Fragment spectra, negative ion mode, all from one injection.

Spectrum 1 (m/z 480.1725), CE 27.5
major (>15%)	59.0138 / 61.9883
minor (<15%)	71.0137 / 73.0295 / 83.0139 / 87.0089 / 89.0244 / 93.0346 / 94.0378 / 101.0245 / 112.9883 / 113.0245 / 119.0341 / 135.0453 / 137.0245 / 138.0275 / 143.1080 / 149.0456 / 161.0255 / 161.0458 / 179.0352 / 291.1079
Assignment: Precursor ion composition C19H30NO13-; no structure assigned.
Peak assignments: m/z 137.0245 C7H5O3-; m/z 101.0245 C4H5O3-; m/z 93.0346 C6H5O-; m/z 73.0295 C3H5O2-; m/z 71.0137 C3H3O2-; m/z 59.0138 C2H3O2-

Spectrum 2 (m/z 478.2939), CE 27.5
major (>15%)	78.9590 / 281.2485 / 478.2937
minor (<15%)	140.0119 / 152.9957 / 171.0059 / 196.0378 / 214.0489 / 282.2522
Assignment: Fragments are those of a lysophosphatidylethanolamine. Mass fits LPE 18:1, C23H46NO7P, as [M-H]-. Double-bond position and branching are not determined.
Peak assignments: m/z 478.2937 C23H45NO7P- precursor; m/z 281.2485 C18H33O2- loss of C5H12NO5P; m/z 196.0378 C5H11NO5P-; m/z 140.0119 C2H7NO4P-; m/z 78.9590 O3P-

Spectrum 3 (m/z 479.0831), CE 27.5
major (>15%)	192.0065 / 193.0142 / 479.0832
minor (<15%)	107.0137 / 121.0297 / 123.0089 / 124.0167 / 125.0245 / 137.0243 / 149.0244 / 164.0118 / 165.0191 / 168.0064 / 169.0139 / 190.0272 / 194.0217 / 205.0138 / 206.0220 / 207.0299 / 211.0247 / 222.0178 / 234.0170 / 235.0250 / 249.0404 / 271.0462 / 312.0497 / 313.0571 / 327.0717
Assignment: Likely formula C21H20O13 ([M-H]-, ion C21H19O13-). Likely class: Benzene and substituted derivatives. Confidence 1.00.
Peak assignments: m/z 479.0832 C21H19O13- precursor; m/z 327.0717 C14H15O9- loss of C7H4O4; m/z 313.0571 C13H13O9- loss of C8H6O4; m/z 271.0462 C11H11O8-; m/z 235.0250 C11H7O6-; m/z 211.0247 C9H7O6-; m/z 207.0299 C10H7O5-; m/z 193.0142 C9H5O5-; m/z 169.0139 C7H5O5-; m/z 165.0191 C8H5O4-; m/z 149.0244 C8H5O3-; m/z 137.0243 C7H5O3-; m/z 125.0245 C6H5O3-; m/z 124.0167 C6H4O3-•; m/z 121.0297 C7H5O2-

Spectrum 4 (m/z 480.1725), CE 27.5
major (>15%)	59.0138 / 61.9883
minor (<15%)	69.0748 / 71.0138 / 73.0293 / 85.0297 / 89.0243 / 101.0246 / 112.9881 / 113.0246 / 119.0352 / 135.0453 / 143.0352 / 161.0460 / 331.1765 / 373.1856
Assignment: Level 4: C19H30NO13-.
Peak assignments: m/z 101.0246 C4H5O3-; m/z 71.0138 C3H3O2-; m/z 59.0138 C2H3O2-

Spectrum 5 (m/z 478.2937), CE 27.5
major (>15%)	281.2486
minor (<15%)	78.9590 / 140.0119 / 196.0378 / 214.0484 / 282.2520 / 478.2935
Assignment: Level 3: LPE 18:1 | C23H46NO7P | [M-H]-. Double-bond position and branching are not determined.
Peak assignments: m/z 478.2935 C23H45NO7P- precursor; m/z 281.2486 C18H33O2- loss of C5H12NO5P; m/z 78.9590 O3P-

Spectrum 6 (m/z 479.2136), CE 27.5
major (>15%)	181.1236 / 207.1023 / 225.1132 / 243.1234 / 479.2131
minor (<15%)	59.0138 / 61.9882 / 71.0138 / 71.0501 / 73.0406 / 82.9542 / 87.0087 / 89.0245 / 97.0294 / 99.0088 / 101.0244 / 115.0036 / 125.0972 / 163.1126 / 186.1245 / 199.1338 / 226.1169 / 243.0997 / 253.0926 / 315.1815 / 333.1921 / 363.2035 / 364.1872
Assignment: Ion formula C21H35O12-; adduct and structure open. Confidence 1.00.
Peak assignments: m/z 479.2131 C21H35O12- precursor; m/z 363.2035 C17H31O8- loss of C4H4O4; m/z 333.1921 C16H29O7- loss of C5H6O5; m/z 315.1815 C16H27O6- loss of C5H8O6; m/z 253.0926 C9H17O8-; m/z 243.1234 C12H19O5-; m/z 225.1132 C12H17O4-; m/z 207.1023 C12H15O3-; m/z 199.1338 C11H19O3-; m/z 181.1236 C11H17O2-; m/z 163.1126 C11H15O-; m/z 125.0972 C8H13O-; m/z 115.0036 C4H3O4-; m/z 101.0244 C4H5O3-; m/z 99.0088 C4H3O3-; m/z 97.0294 C5H5O2-; m/z 89.0245 C3H5O3-; m/z 87.0087 C3H3O3-; m/z 71.0501 C4H7O-; m/z 71.0138 C3H3O2-; m/z 59.0138 C2H3O2-

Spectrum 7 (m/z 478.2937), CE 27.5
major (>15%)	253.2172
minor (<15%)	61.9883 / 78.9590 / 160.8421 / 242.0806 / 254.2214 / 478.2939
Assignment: Likely formula C23H46NO7P ([M-H]-, ion C23H45NO7P-). Likely class: Glycerophospholipids. Confidence 0.98.
Peak assignments: m/z 478.2939 C23H45NO7P- precursor; m/z 253.2172 C16H29O2-; m/z 78.9590 O3P-
Ranked candidates for C23H46NO7P [M-H]-: CCCCCCC=CCCCCCCCC(=O)OCC(O)COP(=O)(O)OCCN(C)C (in silico): 15%; none of these: 85%

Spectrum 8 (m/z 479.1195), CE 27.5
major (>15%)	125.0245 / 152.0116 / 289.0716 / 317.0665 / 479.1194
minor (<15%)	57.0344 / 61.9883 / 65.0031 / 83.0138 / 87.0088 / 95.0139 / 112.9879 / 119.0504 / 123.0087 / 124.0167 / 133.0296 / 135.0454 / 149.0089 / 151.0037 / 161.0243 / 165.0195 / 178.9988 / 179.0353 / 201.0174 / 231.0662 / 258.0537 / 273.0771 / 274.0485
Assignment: Ion formula C22H23O12-; adduct and structure open. Likely class: Flavonoids. Confidence 1.00.
Peak assignments: m/z 479.1194 C22H23O12- precursor; m/z 317.0665 C16H13O7- loss of C6H10O5; m/z 289.0716 C15H13O6- loss of C7H10O6; m/z 273.0771 C15H13O5-; m/z 231.0662 C13H11O4-; m/z 179.0353 C9H7O4-; m/z 165.0195 C8H5O4-; m/z 161.0243 C9H5O3-; m/z 152.0116 C7H4O4-•; m/z 149.0089 C4H5O6-; m/z 135.0454 C8H7O2-; m/z 133.0296 C8H5O2-; m/z 125.0245 C6H5O3-; m/z 124.0167 C6H4O3-•; m/z 119.0504 C8H7O-; m/z 112.9879 C4HO4-; m/z 95.0139 C5H3O2-; m/z 87.0088 C3H3O3-; m/z 83.0138 C4H3O2-; m/z 65.0031 C4HO-; m/z 57.0344 C3H5O-

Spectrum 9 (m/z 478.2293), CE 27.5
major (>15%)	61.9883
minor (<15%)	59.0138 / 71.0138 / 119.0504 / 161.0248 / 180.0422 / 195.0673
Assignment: No confident match or formula.

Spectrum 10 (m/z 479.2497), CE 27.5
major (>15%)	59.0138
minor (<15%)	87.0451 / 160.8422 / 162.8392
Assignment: Ion formula C22H39O11-; adduct and structure open. Confidence 0.92.
Peak assignments: m/z 87.0451 C4H7O2-; m/z 59.0138 C2H3O2-

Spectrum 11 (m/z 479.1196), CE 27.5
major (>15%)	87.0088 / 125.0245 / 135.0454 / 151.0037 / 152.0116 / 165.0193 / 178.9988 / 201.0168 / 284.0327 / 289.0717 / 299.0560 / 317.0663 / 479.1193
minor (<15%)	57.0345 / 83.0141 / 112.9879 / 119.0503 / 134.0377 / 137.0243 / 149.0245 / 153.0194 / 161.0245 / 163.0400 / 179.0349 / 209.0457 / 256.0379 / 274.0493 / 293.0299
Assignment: Likely formula C22H24O12 ([M-H]-, ion C22H23O12-). Likely class: Flavonoids. Confidence 0.97.
Peak assignments: m/z 479.1193 C22H23O12- precursor; m/z 317.0663 C16H13O7- loss of C6H10O5; m/z 299.0560 C16H11O6- loss of C6H12O6; m/z 293.0299 C13H9O8- loss of C9H14O4; m/z 289.0717 C15H13O6- loss of C7H10O6; m/z 284.0327 C15H8O6-•; m/z 209.0457 C10H9O5-; m/z 179.0349 C9H7O4-; m/z 165.0193 C8H5O4-; m/z 163.0400 C9H7O3-; m/z 161.0245 C9H5O3-; m/z 153.0194 C7H5O4-; m/z 152.0116 C7H4O4-•; m/z 149.0245 C8H5O3-; m/z 137.0243 C7H5O3-; m/z 135.0454 C8H7O2-; m/z 125.0245 C6H5O3-; m/z 119.0503 C8H7O-; m/z 112.9879 C4HO4-; m/z 87.0088 C3H3O3-; m/z 83.0141 C4H3O2-; m/z 57.0345 C3H5O-

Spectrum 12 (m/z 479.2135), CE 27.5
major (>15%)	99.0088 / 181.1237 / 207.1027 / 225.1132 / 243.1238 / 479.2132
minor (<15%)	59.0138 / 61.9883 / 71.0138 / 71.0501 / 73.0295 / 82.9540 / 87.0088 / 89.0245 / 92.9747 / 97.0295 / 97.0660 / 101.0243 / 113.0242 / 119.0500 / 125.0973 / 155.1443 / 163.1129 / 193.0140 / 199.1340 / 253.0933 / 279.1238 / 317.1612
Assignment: Ion formula C21H35O12-; adduct and structure open. Confidence 1.00.
Peak assignments: m/z 479.2132 C21H35O12- precursor; m/z 253.0933 C9H17O8-; m/z 243.1238 C12H19O5-; m/z 225.1132 C12H17O4-; m/z 207.1027 C12H15O3-; m/z 199.1340 C11H19O3-; m/z 193.0140 C9H5O5-; m/z 181.1237 C11H17O2-; m/z 163.1129 C11H15O-; m/z 125.0973 C8H13O-; m/z 113.0242 C5H5O3-; m/z 101.0243 C4H5O3-; m/z 99.0088 C4H3O3-; m/z 97.0295 C5H5O2-; m/z 89.0245 C3H5O3-; m/z 71.0501 C4H7O-; m/z 71.0138 C3H3O2-; m/z 59.0138 C2H3O2-

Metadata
Study organism: Sagittaria trifolia
Instrument: Q Exactive
Dataset: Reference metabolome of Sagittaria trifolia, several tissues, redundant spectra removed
